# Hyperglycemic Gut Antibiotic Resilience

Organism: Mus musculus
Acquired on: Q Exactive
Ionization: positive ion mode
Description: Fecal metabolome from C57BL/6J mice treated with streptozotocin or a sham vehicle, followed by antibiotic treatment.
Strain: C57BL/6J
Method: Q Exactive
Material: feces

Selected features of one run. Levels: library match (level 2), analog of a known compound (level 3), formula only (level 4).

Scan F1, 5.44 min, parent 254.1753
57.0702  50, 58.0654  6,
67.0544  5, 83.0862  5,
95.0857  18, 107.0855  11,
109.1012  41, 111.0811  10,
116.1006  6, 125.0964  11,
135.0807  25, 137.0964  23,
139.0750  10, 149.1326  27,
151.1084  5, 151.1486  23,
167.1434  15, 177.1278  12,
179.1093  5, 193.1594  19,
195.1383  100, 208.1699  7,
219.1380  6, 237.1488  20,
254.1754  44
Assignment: Ion formula C14H24NO3+; adduct and structure open. Confidence 0.96.
Peak assignments: 57.0702 C4H9+ | 58.0654 C3H8N+ | 67.0544 C5H7+ | 83.0862 C6H11+ | 95.0857 C7H11+ | 107.0855 C8H11+ | 109.1012 C8H13+ | 111.0811 C7H11O+ | 125.0964 C8H13O+ | 135.0807 C9H11O+ | 137.0964 C9H13O+ | 139.0750 C8H11O2+ | 149.1326 C11H17+ | 151.1486 C11H19+ | 167.1434 C11H19O+ loss of C3H5NO2 | 177.1278 C12H17O+ loss of C2H7NO2 | 193.1594 C13H21O+ loss of CH3NO2 | 195.1383 C12H19O2+ loss of C2H5NO | 208.1699 C13H22NO+ loss of CH2O2 | 219.1380 C14H19O2+ loss of H2O + NH3 | 237.1488 C14H21O3+ loss of NH3 | 254.1754 precursor

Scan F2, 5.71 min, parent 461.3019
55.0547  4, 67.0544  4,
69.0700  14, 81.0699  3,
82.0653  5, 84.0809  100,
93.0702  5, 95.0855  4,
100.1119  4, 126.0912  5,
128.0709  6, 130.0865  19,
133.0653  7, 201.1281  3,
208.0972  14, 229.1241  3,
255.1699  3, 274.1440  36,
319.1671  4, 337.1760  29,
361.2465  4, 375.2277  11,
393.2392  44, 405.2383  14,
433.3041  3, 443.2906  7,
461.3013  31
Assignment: Likely formula C26H40N2O5 ([M+H]+, ion C26H41N2O5+). Confidence 0.87.
Peak assignments: 55.0547 C4H7+ | 69.0700 C5H9+ | 82.0653 C5H8N+ | 84.0809 C5H10N+ | 93.0702 C7H9+ | 95.0855 C7H11+ | 126.0912 C7H12NO+ | 128.0709 C6H10NO2+ | 130.0865 C6H12NO2+ | 133.0653 C9H9O+ | 208.0972 C11H14NO3+ | 274.1440 C16H20NO3+ | 337.1760 C17H25N2O5+ | 375.2277 C21H31N2O4+ loss of C5H10O | 393.2392 C21H33N2O5+ loss of C5H8 | 405.2383 C22H33N2O5+ loss of C4H8 | 443.2906 C26H39N2O4+ loss of H2O | 461.3013 precursor

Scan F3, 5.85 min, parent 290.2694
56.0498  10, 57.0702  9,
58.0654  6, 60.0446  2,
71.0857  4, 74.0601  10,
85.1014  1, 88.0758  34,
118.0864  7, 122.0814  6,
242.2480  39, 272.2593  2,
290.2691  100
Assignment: Ion formula C16H36NO3+; adduct and structure open. Confidence 0.99.
Peak assignments: 56.0498 C3H6N+ | 57.0702 C4H9+ | 58.0654 C3H8N+ | 60.0446 C2H6NO+ | 71.0857 C5H11+ | 74.0601 C3H8NO+ | 88.0758 C4H10NO+ | 118.0864 C5H12NO2+ | 122.0814 C4H12NO3+ | 242.2480 C15H32NO+ loss of CH4O2 | 272.2593 C16H34NO2+ loss of H2O | 290.2691 precursor

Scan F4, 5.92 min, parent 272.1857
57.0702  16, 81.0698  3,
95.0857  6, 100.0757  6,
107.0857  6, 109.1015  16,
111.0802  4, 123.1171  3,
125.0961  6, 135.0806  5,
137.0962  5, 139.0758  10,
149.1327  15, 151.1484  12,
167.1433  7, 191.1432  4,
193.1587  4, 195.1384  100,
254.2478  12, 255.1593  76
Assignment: Ion formula C14H26NO4+; adduct and structure open. Confidence 1.00.
Peak assignments: 57.0702 C4H9+ | 95.0857 C7H11+ | 107.0857 C8H11+ | 109.1015 C8H13+ | 125.0961 C8H13O+ | 135.0806 C9H11O+ | 137.0962 C9H13O+ | 139.0758 C8H11O2+ | 149.1327 C11H17+ | 151.1484 C11H19+ | 167.1433 C11H19O+ | 191.1432 C13H19O+ loss of CH7NO3 | 195.1384 C12H19O2+ loss of C2H7NO2 | 255.1593 C14H23O4+ loss of NH3

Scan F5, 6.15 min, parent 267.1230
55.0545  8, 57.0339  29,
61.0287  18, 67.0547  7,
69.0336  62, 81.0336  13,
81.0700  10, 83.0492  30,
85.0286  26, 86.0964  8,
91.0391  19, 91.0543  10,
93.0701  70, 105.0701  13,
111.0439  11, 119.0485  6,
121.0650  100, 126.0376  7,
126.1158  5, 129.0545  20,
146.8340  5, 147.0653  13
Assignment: Ion formula C14H19O5+; adduct and structure open. Confidence 1.00.
Chance of each structure for C14H20O6 [M+H-H2O]+: Cc1ccc(C2OC(CO)C(O)C(C(O)CO)O2)cc1 6% | Cc1ccc(C2OCC(O)C(C(O)C(O)CO)O2)cc1 6% | other 88%
Peak assignments: 55.0545 C4H7+ | 57.0339 C3H5O+ | 61.0287 C2H5O2+ | 67.0547 C5H7+ | 69.0336 C4H5O+ | 81.0336 C5H5O+ | 81.0700 C6H9+ | 83.0492 C5H7O+ | 85.0286 C4H5O2+ | 91.0391 C3H7O3+ | 91.0543 C7H7+ | 93.0701 C7H9+ | 105.0701 C8H9+ | 111.0439 C6H7O2+ | 119.0485 C8H7O+ | 121.0650 C8H9O+ | 129.0545 C6H9O3+ | 147.0653 C6H11O4+

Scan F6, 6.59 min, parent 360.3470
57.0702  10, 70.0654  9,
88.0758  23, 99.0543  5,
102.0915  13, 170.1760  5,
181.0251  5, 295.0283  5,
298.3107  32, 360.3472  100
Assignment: Likely formula C21H45NO3 ([M+H]+, ion C21H46NO3+). Class: Organonitrogen compounds. Confidence 0.96.
Chance of each structure for C21H45NO3 [M+H]+: CCCCCCCCCCCCCCCN(CCO)CCOCCO (in silico) 22% | other 78%
Peak assignments: 57.0702 C4H9+ | 70.0654 C4H8N+ | 88.0758 C4H10NO+ | 102.0915 C5H12NO+ | 298.3107 C19H40NO+ loss of C2H6O2 | 360.3472 precursor

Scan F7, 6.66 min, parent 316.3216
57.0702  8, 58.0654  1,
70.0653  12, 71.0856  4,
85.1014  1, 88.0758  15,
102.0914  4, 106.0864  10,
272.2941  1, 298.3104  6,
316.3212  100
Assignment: Ion formula C19H42NO2+; adduct and structure open. Confidence 1.00.
Peak assignments: 57.0702 C4H9+ | 71.0856 C5H11+ | 85.1014 C6H13+ | 272.2941 C17H38NO+ loss of C2H4O | 298.3104 C19H40NO+ loss of H2O | 316.3212 precursor

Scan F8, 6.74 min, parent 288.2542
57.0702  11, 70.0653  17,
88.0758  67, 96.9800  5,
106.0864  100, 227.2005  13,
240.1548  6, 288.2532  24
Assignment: [M+H]+ of Lauryl diethanolamide (C16H33NO3); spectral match. CCCCCCCCCCCC(=O)N(CCO)CCO The spectrum does not place double bonds or branches.
Peak assignments: 57.0702 C4H9+ | 70.0653 C4H8N+ | 88.0758 C4H10NO+ | 106.0864 C4H12NO2+ | 227.2005 C14H27O2+ loss of C2H7NO | 288.2532 precursor

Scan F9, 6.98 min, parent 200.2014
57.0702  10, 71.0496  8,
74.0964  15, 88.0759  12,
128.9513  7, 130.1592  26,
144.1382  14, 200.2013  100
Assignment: Likely formula C12H25NO ([M+H]+, ion C12H26NO+). Confidence 0.99.
Chance of each structure for C12H25NO [M+H]+: N,N-dibutylbutanamide, CCCCN(CCCC)C(=O)CCC 47% | other 53%
Peak assignments: 57.0702 C4H9+ | 71.0496 C4H7O+ | 74.0964 C4H12N+ | 88.0759 C4H10NO+ | 130.1592 C8H20N+ loss of C4H6O | 144.1382 C8H18NO+ loss of C4H8 | 200.2013 precursor

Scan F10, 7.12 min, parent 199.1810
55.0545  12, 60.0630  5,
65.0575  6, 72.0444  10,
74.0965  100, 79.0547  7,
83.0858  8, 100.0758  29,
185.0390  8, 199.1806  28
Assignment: Likely formula C11H22N2O ([M+H]+, ion C11H23N2O+). Class: Organic carbonic acids and derivatives. Confidence 0.95.
Chance of each structure for C11H22N2O [M+H]+: 3-cyclohexyl-1,1-diethylurea, CCN(CC)C(=O)NC1CCCCC1 20% | other 80%
Peak assignments: 55.0545 C4H7+ | 72.0444 C3H6NO+ | 74.0965 C4H12N+ | 79.0547 C6H7+ | 83.0858 C6H11+ | 100.0758 C5H10NO+ loss of C6H13N | 199.1806 precursor

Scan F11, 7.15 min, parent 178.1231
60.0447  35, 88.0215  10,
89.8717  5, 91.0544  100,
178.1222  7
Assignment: Likely formula C11H15NO ([M+H]+, ion C11H16NO+). Class: Benzene and substituted derivatives. Confidence 0.93.
Chance of each structure for C11H15NO [M+H]+: N-[(1R)-1-phenylpropyl]acetamide, CCC(NC(C)=O)c1ccccc1 15% | CC(=O)NC(C)Cc1ccccc1 13% | 2-(1-phenylpropan-2-ylamino)acetaldehyde, CC(Cc1ccccc1)NCC=O 6% | other 66%
Peak assignments: 60.0447 C2H6NO+ | 91.0544 C7H7+ loss of C4H9NO | 178.1222 precursor

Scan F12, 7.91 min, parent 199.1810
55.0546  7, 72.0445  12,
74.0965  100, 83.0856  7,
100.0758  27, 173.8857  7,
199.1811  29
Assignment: Likely formula C11H22N2O ([M+H]+, ion C11H23N2O+). Class: Organic carbonic acids and derivatives. Confidence 0.96.
Chance of each structure for C11H22N2O [M+H]+: 3-cyclohexyl-1,1-diethylurea, CCN(CC)C(=O)NC1CCCCC1 20% | other 80%
Peak assignments: 55.0546 C4H7+ | 72.0445 C3H6NO+ | 74.0965 C4H12N+ | 83.0856 C6H11+ | 100.0758 C5H10NO+ loss of C6H13N | 199.1811 precursor

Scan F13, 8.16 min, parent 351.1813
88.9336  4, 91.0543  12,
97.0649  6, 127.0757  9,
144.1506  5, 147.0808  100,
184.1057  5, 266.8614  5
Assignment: Ion formula C19H27O6+; adduct and structure open. Confidence 0.99.
Peak assignments: 91.0543 C7H7+ | 97.0649 C6H9O+ | 127.0757 C7H11O2+ | 147.0808 C10H11O+

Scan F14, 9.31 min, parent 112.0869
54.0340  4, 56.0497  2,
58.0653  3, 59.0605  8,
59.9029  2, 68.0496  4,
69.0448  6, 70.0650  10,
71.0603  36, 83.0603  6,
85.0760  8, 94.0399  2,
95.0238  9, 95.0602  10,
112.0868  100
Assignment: Ion formula C5H10N3+; adduct and structure open. Possibly formed in the source. Confidence 1.00.
Peak assignments: 54.0340 C3H4N+ loss of C2H6N2 | 56.0497 C3H6N+ loss of C2H4N2 | 58.0653 C3H8N+ loss of C2H2N2 | 59.0605 C2H7N2+ loss of C3H3N | 68.0496 C4H6N+ loss of CH4N2 | 69.0448 C3H5N2+ loss of C2H5N | 70.0650 C4H8N+ loss of CH2N2 | 71.0603 C3H7N2+ loss of C2H3N | 83.0603 C4H7N2+ loss of CH3N | 85.0760 C4H9N2+ loss of HCN | 95.0602 C5H7N2+ loss of NH3 | 112.0868 precursor
